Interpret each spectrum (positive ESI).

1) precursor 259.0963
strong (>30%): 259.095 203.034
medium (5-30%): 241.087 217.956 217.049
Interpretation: Composition C15H15O4+; not identified further. Confidence 1.00. tR 5.9 min.
Fragment ions: 259.095 = C15H15O4+ (precursor); 217.049 = C12H9O4+ (loss of C3H6); 203.034 = C11H7O4+ (loss of C4H8)

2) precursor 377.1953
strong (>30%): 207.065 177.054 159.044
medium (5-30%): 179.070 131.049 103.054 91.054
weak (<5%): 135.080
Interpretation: Likely formula C21H28O6 ([M+H]+, ion C21H29O6+). Likely class: Isocoumarans. Confidence 0.99. tR 6.1 min.
Candidates for C21H28O6 [M+H]+, with the chance of each: COC(=O)C(C)CCCC(C)=CCc1c(O)c2c(c(C)c1OC)COC2=O: 0.24; CCCCOC(=O)CCC(C)=CCc1c(O)c2c(c(C)c1OC)COC2=O: 0.24; COc1c(C)c2c(c(O)c1CC=C(C)CCC(=O)OCC(C)C)C(=O)OC2: 0.06; CCC(C)OC(=O)CCC(C)=CCc1c(O)c2c(c(C)c1OC)COC2=O: 0.05; none of these: 0.41
Fragment ions: 207.065 = C11H11O4+; 179.070 = C10H11O3+; 177.054 = C10H9O3+; 159.044 = C10H7O2+; 131.049 = C9H7O+; 103.054 = C8H7+; 91.054 = C7H7+

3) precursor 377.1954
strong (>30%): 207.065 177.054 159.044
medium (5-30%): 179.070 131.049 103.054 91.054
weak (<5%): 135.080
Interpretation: Likely formula C21H28O6 ([M+H]+, ion C21H29O6+). Likely class: Isocoumarans. Confidence 0.99. tR 6.1 min.
Candidates for C21H28O6 [M+H]+, with the chance of each: COC(=O)C(C)CCCC(C)=CCc1c(O)c2c(c(C)c1OC)COC2=O: 0.24; CCCCOC(=O)CCC(C)=CCc1c(O)c2c(c(C)c1OC)COC2=O: 0.24; COc1c(C)c2c(c(O)c1CC=C(C)CCC(=O)OCC(C)C)C(=O)OC2: 0.06; CCC(C)OC(=O)CCC(C)=CCc1c(O)c2c(c(C)c1OC)COC2=O: 0.05; none of these: 0.41
Fragment ions: 207.065 = C11H11O4+; 179.070 = C10H11O3+; 177.054 = C10H9O3+; 159.044 = C10H7O2+; 135.080 = C9H11O+; 131.049 = C9H7O+; 103.054 = C8H7+; 91.054 = C7H7+

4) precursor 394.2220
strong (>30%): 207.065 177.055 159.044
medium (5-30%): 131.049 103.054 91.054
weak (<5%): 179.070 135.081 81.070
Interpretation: Composition C21H32NO6+; not identified further. Confidence 1.00. tR 6.1 min.
Fragment ions: 207.065 = C11H11O4+; 179.070 = C10H11O3+; 177.055 = C10H9O3+; 159.044 = C10H7O2+; 135.081 = C9H11O+; 131.049 = C9H7O+; 103.054 = C8H7+; 91.054 = C7H7+

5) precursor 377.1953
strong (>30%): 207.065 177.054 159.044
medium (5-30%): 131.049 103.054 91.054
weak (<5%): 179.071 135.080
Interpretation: Likely formula C21H28O6 ([M+H]+, ion C21H29O6+). Likely class: Isocoumarans. Confidence 0.99. tR 6.2 min.
Candidates for C21H28O6 [M+H]+, with the chance of each: COC(=O)C(C)CCCC(C)=CCc1c(O)c2c(c(C)c1OC)COC2=O: 0.24; CCCCOC(=O)CCC(C)=CCc1c(O)c2c(c(C)c1OC)COC2=O: 0.24; COc1c(C)c2c(c(O)c1CC=C(C)CCC(=O)OCC(C)C)C(=O)OC2: 0.06; CCC(C)OC(=O)CCC(C)=CCc1c(O)c2c(c(C)c1OC)COC2=O: 0.05; none of these: 0.41
Fragment ions: 207.065 = C11H11O4+; 179.071 = C10H11O3+; 177.054 = C10H9O3+; 159.044 = C10H7O2+; 135.080 = C9H11O+; 131.049 = C9H7O+; 103.054 = C8H7+; 91.054 = C7H7+

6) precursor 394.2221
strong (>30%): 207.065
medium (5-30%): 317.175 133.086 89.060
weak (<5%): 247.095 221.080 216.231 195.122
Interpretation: Composition C21H32NO6+; not identified further. Likely class: Isocoumarans. Confidence 1.00. tR 6.2 min.
Fragment ions: 317.175 = C19H25O4+ (loss of C2H7NO2); 207.065 = C11H11O4+

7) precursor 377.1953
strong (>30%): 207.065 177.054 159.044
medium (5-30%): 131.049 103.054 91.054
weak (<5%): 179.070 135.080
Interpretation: Likely formula C21H28O6 ([M+H]+, ion C21H29O6+). Likely class: Isocoumarans. Confidence 0.99. tR 6.2 min.
Candidates for C21H28O6 [M+H]+, with the chance of each: COC(=O)C(C)CCCC(C)=CCc1c(O)c2c(c(C)c1OC)COC2=O: 0.24; CCCCOC(=O)CCC(C)=CCc1c(O)c2c(c(C)c1OC)COC2=O: 0.24; COc1c(C)c2c(c(O)c1CC=C(C)CCC(=O)OCC(C)C)C(=O)OC2: 0.06; CCC(C)OC(=O)CCC(C)=CCc1c(O)c2c(c(C)c1OC)COC2=O: 0.05; none of these: 0.41
Fragment ions: 207.065 = C11H11O4+; 179.070 = C10H11O3+; 177.054 = C10H9O3+; 159.044 = C10H7O2+; 131.049 = C9H7O+; 103.054 = C8H7+; 91.054 = C7H7+

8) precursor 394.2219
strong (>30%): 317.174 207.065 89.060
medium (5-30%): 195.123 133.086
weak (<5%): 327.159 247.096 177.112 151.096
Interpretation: Composition C21H32NO6+; not identified further. Likely class: Isocoumarans. Confidence 1.00. tR 6.2 min.
Fragment ions: 317.174 = C19H25O4+ (loss of C2H7NO2); 207.065 = C11H11O4+; 195.123 = C8H19O5+

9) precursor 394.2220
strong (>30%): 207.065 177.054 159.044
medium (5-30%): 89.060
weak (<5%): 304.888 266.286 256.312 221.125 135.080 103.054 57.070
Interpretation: Composition C21H32NO6+; not identified further. Likely class: Isocoumarans. Confidence 1.00. tR 6.2 min.
Fragment ions: 207.065 = C11H11O4+; 177.054 = C10H9O3+; 159.044 = C10H7O2+; 135.080 = C9H11O+

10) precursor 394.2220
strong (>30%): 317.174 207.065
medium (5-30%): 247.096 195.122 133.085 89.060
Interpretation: Composition C21H32NO6+; not identified further. Likely class: Isocoumarans. Confidence 1.00. tR 6.2 min.
Fragment ions: 317.174 = C19H25O4+ (loss of C2H7NO2); 247.096 = C14H15O4+; 207.065 = C11H11O4+; 195.122 = C8H19O5+

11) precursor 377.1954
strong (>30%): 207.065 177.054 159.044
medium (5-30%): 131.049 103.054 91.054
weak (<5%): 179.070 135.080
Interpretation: Likely formula C21H28O6 ([M+H]+, ion C21H29O6+). Likely class: Isocoumarans. Confidence 0.99. tR 6.2 min.
Candidates for C21H28O6 [M+H]+, with the chance of each: COC(=O)C(C)CCCC(C)=CCc1c(O)c2c(c(C)c1OC)COC2=O: 0.24; CCCCOC(=O)CCC(C)=CCc1c(O)c2c(c(C)c1OC)COC2=O: 0.24; COc1c(C)c2c(c(O)c1CC=C(C)CCC(=O)OCC(C)C)C(=O)OC2: 0.06; CCC(C)OC(=O)CCC(C)=CCc1c(O)c2c(c(C)c1OC)COC2=O: 0.05; none of these: 0.41
Fragment ions: 207.065 = C11H11O4+; 177.054 = C10H9O3+; 159.044 = C10H7O2+; 131.049 = C9H7O+; 103.054 = C8H7+; 91.054 = C7H7+

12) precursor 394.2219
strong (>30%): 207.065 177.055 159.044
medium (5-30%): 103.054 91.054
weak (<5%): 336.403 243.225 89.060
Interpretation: Composition C21H32NO6+; not identified further. Likely class: Isocoumarans. Confidence 1.00. tR 6.2 min.
Fragment ions: 207.065 = C11H11O4+; 177.055 = C10H9O3+; 159.044 = C10H7O2+; 103.054 = C8H7+; 91.054 = C7H7+

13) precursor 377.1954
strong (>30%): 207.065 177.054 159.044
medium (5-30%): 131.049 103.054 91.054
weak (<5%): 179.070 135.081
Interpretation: Likely formula C21H28O6 ([M+H]+, ion C21H29O6+). Likely class: Isocoumarans. Confidence 0.99. tR 6.2 min.
Candidates for C21H28O6 [M+H]+, with the chance of each: COC(=O)C(C)CCCC(C)=CCc1c(O)c2c(c(C)c1OC)COC2=O: 0.24; CCCCOC(=O)CCC(C)=CCc1c(O)c2c(c(C)c1OC)COC2=O: 0.24; COc1c(C)c2c(c(O)c1CC=C(C)CCC(=O)OCC(C)C)C(=O)OC2: 0.06; CCC(C)OC(=O)CCC(C)=CCc1c(O)c2c(c(C)c1OC)COC2=O: 0.05; none of these: 0.41
Fragment ions: 207.065 = C11H11O4+; 177.054 = C10H9O3+; 159.044 = C10H7O2+; 131.049 = C9H7O+; 103.054 = C8H7+; 91.054 = C7H7+

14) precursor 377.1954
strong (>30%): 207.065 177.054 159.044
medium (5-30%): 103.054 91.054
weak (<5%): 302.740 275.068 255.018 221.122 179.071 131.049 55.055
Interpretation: Likely formula C21H28O6 ([M+H]+, ion C21H29O6+). Likely class: Isocoumarans. Confidence 0.99. tR 6.3 min.
Candidates for C21H28O6 [M+H]+, with the chance of each: COC(=O)C(C)CCCC(C)=CCc1c(O)c2c(c(C)c1OC)COC2=O: 0.24; CCCCOC(=O)CCC(C)=CCc1c(O)c2c(c(C)c1OC)COC2=O: 0.24; COc1c(C)c2c(c(O)c1CC=C(C)CCC(=O)OCC(C)C)C(=O)OC2: 0.06; CCC(C)OC(=O)CCC(C)=CCc1c(O)c2c(c(C)c1OC)COC2=O: 0.05; none of these: 0.41
Fragment ions: 207.065 = C11H11O4+; 179.071 = C10H11O3+; 177.054 = C10H9O3+; 159.044 = C10H7O2+; 103.054 = C8H7+; 91.054 = C7H7+

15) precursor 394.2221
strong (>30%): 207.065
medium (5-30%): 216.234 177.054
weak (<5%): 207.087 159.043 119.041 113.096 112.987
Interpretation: Composition C21H32NO6+; not identified further. Confidence 0.96. tR 6.3 min.
Fragment ions: 207.065 = C11H11O4+; 177.054 = C10H9O3+; 159.043 = C10H7O2+

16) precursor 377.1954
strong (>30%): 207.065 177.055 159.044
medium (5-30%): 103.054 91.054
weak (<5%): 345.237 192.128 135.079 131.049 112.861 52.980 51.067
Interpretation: Likely formula C21H28O6 ([M+H]+, ion C21H29O6+). Confidence 0.99. tR 6.3 min.
Candidates for C21H28O6 [M+H]+, with the chance of each: COC(=O)C(C)CCCC(C)=CCc1c(O)c2c(c(C)c1OC)COC2=O: 0.24; CCCCOC(=O)CCC(C)=CCc1c(O)c2c(c(C)c1OC)COC2=O: 0.24; COc1c(C)c2c(c(O)c1CC=C(C)CCC(=O)OCC(C)C)C(=O)OC2: 0.06; CCC(C)OC(=O)CCC(C)=CCc1c(O)c2c(c(C)c1OC)COC2=O: 0.05; none of these: 0.41
Fragment ions: 207.065 = C11H11O4+; 177.055 = C10H9O3+; 159.044 = C10H7O2+; 131.049 = C9H7O+; 103.054 = C8H7+; 91.054 = C7H7+

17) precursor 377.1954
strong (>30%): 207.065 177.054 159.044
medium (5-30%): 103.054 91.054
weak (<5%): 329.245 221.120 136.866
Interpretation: Likely formula C21H28O6 ([M+H]+, ion C21H29O6+). Likely class: Isocoumarans. Confidence 0.99. tR 6.3 min.
Candidates for C21H28O6 [M+H]+, with the chance of each: COC(=O)C(C)CCCC(C)=CCc1c(O)c2c(c(C)c1OC)COC2=O: 0.24; CCCCOC(=O)CCC(C)=CCc1c(O)c2c(c(C)c1OC)COC2=O: 0.24; COc1c(C)c2c(c(O)c1CC=C(C)CCC(=O)OCC(C)C)C(=O)OC2: 0.06; CCC(C)OC(=O)CCC(C)=CCc1c(O)c2c(c(C)c1OC)COC2=O: 0.05; none of these: 0.41
Fragment ions: 207.065 = C11H11O4+; 177.054 = C10H9O3+; 159.044 = C10H7O2+; 103.054 = C8H7+; 91.054 = C7H7+

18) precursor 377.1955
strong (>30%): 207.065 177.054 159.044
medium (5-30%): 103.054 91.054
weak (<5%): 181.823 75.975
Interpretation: Likely formula C21H28O6 ([M+H]+, ion C21H29O6+). Likely class: Isocoumarans. Confidence 0.99. tR 6.4 min.
Candidates for C21H28O6 [M+H]+, with the chance of each: COC(=O)C(C)CCCC(C)=CCc1c(O)c2c(c(C)c1OC)COC2=O: 0.24; CCCCOC(=O)CCC(C)=CCc1c(O)c2c(c(C)c1OC)COC2=O: 0.24; COc1c(C)c2c(c(O)c1CC=C(C)CCC(=O)OCC(C)C)C(=O)OC2: 0.06; CCC(C)OC(=O)CCC(C)=CCc1c(O)c2c(c(C)c1OC)COC2=O: 0.05; none of these: 0.41
Fragment ions: 207.065 = C11H11O4+; 177.054 = C10H9O3+; 159.044 = C10H7O2+; 103.054 = C8H7+; 91.054 = C7H7+

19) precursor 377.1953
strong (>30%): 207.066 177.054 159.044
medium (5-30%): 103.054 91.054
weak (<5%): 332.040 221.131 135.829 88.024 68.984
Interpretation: Likely formula C21H28O6 ([M+H]+, ion C21H29O6+). Confidence 0.99. tR 6.4 min.
Candidates for C21H28O6 [M+H]+, with the chance of each: COC(=O)C(C)CCCC(C)=CCc1c(O)c2c(c(C)c1OC)COC2=O: 0.24; CCCCOC(=O)CCC(C)=CCc1c(O)c2c(c(C)c1OC)COC2=O: 0.24; COc1c(C)c2c(c(O)c1CC=C(C)CCC(=O)OCC(C)C)C(=O)OC2: 0.06; CCC(C)OC(=O)CCC(C)=CCc1c(O)c2c(c(C)c1OC)COC2=O: 0.05; none of these: 0.41
Fragment ions: 207.066 = C11H11O4+; 177.054 = C10H9O3+; 159.044 = C10H7O2+; 103.054 = C8H7+; 91.054 = C7H7+

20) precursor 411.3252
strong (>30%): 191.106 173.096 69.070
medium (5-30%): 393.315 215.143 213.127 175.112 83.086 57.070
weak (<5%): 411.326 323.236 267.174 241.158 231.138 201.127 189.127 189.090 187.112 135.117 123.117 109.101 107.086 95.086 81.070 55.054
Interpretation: Likely formula C28H42O2 ([M+H]+, ion C28H43O2+). Likely class: Steroids and steroid derivatives. Confidence 0.88. tR 6.4 min.
Candidates, with the chance of each: CC(C)C(C)C=CC(C)C1CCC2C3=C(CCC21C)C1(C)CCC(O)CC1=CC3=O as [M+H]+: 0.44; Ergosterol peroxide, CC(C)C(C)C=CC(C)C1CCC2C1(C)CCC1C23C=CC2(CC(O)CCC12C)OO3 as [M+H-H2O]+: 0.04; none of these: 0.52
Fragment ions: 411.326 = C28H43O2+ (precursor); 393.315 = C28H41O+ (loss of H2O); 215.143 = C15H19O+; 213.127 = C15H17O+; 191.106 = C12H15O2+; 187.112 = C13H15O+; 175.112 = C12H15O+; 173.096 = C12H13O+; 109.101 = C8H13+; 83.086 = C6H11+; 81.070 = C6H9+; 69.070 = C5H9+; 57.070 = C4H9+

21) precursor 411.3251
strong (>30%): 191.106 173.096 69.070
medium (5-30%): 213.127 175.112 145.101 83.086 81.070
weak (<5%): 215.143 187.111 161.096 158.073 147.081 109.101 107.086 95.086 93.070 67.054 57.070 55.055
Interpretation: Composition C28H43O2+; not identified further. Confidence 1.00. tR 6.4 min.
Fragment ions: 215.143 = C15H19O+; 213.127 = C15H17O+; 191.106 = C12H15O2+; 175.112 = C12H15O+; 173.096 = C12H13O+; 145.101 = C11H13+; 83.086 = C6H11+; 81.070 = C6H9+; 69.070 = C5H9+; 57.070 = C4H9+

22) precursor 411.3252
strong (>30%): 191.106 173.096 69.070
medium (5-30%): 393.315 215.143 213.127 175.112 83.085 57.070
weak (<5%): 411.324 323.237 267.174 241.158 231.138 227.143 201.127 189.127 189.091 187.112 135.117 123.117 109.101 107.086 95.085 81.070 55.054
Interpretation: Likely formula C28H42O2 ([M+H]+, ion C28H43O2+). Likely class: Steroids and steroid derivatives. Confidence 0.88. tR 6.4 min.
Candidates, with the chance of each: CC(C)C(C)C=CC(C)C1CCC2C3=C(CCC21C)C1(C)CCC(O)CC1=CC3=O as [M+H]+: 0.44; Ergosterol peroxide, CC(C)C(C)C=CC(C)C1CCC2C1(C)CCC1C23C=CC2(CC(O)CCC12C)OO3 as [M+H-H2O]+: 0.04; none of these: 0.52
Fragment ions: 411.324 = C28H43O2+ (precursor); 393.315 = C28H41O+ (loss of H2O); 215.143 = C15H19O+; 213.127 = C15H17O+; 191.106 = C12H15O2+; 187.112 = C13H15O+; 175.112 = C12H15O+; 173.096 = C12H13O+; 83.085 = C6H11+; 81.070 = C6H9+; 69.070 = C5H9+; 57.070 = C4H9+

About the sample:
Preparation in this study: LC-accurate mass MS/MS in positive ESI mode with a PFP column; mixtures of compound standards.
Run details: run type: standard; material: mixture of reference compounds (metabolites and exposome chemicals); method: positive ESI, PFP column
Project: 2022 CASMI Contest - Raw Data
Accession: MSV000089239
